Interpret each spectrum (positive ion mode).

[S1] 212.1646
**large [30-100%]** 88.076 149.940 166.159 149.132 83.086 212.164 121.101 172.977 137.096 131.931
Composition C12H22NO2+; not identified further. Observed at 196 s.
Annotated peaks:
212.164 C12H22NO2+ precursor
166.159 C11H20N+ (CH2O2 lost)
149.132 C11H17+ (CH5NO2 lost)
137.096 C9H13O+ (C3H9NO lost)
121.101 C9H13+ (C3H9NO2 lost)
88.076 C4H10NO+ (C8H12O lost)
83.086 C6H11+ (C6H11NO2 lost)
Ranked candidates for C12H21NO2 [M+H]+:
azacyclotridecane-2,13-dione, O=C1CCCCCCCCCCC(=O)N1, p=0.10
not listed, p=0.90

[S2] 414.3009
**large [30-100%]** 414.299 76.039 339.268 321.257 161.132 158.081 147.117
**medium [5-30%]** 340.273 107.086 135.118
Level 2: Glycoursodeoxycholic acid | C26H43NO5 | [M+H-2H2O]+ | CC(CCC(=O)NCC(=O)O)C1CCC2C3C(O)CC4CC(O)CCC4(C)C3CCC12C The spectrum does not separate it from glycodeoxycholic acid (CC(CCC(=O)NCC(=O)O)C1CCC2C3CCC4CC(O)CCC4(C)C3CC(O)C12C). Observed at 207 s.
Annotated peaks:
414.299 C26H40NO3+ precursor
339.268 C24H35O+ (C2H5NO2 lost)
321.257 C24H33+ (C2H7NO3 lost)
161.132 C12H17+
158.081 C7H12NO3+
147.117 C11H15+
107.086 C8H11+
76.039 C2H6NO2+

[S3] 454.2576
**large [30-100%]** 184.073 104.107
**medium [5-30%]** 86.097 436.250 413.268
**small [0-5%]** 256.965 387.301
C20H41NO8P+; most likely C20H40NO8P as [M+H]+. No structure assigned. Likely class: Glycerophospholipids. Observed at 194 s.
Annotated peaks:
184.073 C5H15NO4P+
104.107 C5H14NO+
86.097 C5H12N+

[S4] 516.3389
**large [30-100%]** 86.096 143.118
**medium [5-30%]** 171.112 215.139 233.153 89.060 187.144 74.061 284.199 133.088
C24H46N5O7+; most likely C24H45N5O7 as [M+H]+. No structure assigned. Likely class: Carboxylic acids and derivatives. Observed at 168 s.
Annotated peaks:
233.153 C15H21O2+
215.139 C10H19N2O3+
187.144 C9H19N2O2+
171.112 C8H15N2O2+
143.118 C7H15N2O+
86.096 C5H12N+
74.061 C3H8NO+

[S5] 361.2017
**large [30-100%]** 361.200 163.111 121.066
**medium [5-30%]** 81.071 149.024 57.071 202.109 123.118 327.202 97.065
Composition C21H29O5+; not identified further. Observed at 195 s.
Annotated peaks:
361.200 C21H29O5+ precursor
163.111 C11H15O+ (C10H14O4 lost)
149.024 C8H5O3+
123.118 C9H15+
97.065 C6H9O+
81.071 C6H9+
57.071 C4H9+
Ranked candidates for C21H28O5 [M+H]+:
Cortisone, CC12CCC(=O)C=C1CCC1C2C(=O)CC2(C)C1CCC2(O)C(=O)CO, p=0.12
aldosterone hemiacetal, CC12CCC(=O)C=C1CCC1C2C2CC3(C(O)O2)C(C(=O)CO)CCC13, p=0.04
Cinerin ii, CC=CCC1=C(C)C(OC(=O)C2C(C=C(C)C(=O)OC)C2(C)C)CC1=O, p=0.04
not listed, p=0.80

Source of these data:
Sample origin: Homo sapiens
MS platform: Q Exactive
Study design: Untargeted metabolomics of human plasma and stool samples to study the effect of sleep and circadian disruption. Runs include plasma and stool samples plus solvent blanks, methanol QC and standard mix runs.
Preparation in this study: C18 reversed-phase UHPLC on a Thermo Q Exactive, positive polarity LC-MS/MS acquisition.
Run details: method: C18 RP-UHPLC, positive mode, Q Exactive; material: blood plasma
Title: ONR HumanStudy
